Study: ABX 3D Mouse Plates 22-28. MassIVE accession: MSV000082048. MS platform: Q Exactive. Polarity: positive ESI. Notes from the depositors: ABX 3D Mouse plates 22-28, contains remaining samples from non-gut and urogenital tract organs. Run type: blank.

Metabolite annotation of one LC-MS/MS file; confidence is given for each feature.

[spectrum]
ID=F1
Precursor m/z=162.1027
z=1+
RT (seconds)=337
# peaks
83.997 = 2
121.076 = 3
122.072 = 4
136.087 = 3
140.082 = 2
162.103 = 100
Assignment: The ion is C9H12N3+. Estimated probability 0.99.

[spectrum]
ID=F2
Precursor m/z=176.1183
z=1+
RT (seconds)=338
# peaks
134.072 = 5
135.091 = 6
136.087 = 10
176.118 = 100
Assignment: The ion is C10H14N3+. Estimated probability 0.99.

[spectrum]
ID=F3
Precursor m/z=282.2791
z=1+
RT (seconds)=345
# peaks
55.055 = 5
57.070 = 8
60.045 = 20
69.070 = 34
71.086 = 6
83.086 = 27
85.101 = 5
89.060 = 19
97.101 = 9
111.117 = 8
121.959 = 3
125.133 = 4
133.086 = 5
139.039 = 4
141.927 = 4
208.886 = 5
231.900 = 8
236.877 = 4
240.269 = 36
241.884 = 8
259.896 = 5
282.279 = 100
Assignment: Fragment formulas: 240.269 C16H34N+, 83.086 C6H11+, 69.070 C5H9+. The ion is C18H36NO+. Estimated probability 1.00.
Ranked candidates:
  N-[(E)-hexadec-2-enyl]acetamide, CCCCCCCCCCCCCC=CCNC(C)=O as [M+H]+ (0.26)
  N-[(2S,3R)-3-hydroxyhexadecan-2-yl]acetamide, CCCCCCCCCCCCCC(O)C(C)NC(C)=O as [M+H-H2O]+ (0.08)
  something else (0.66)
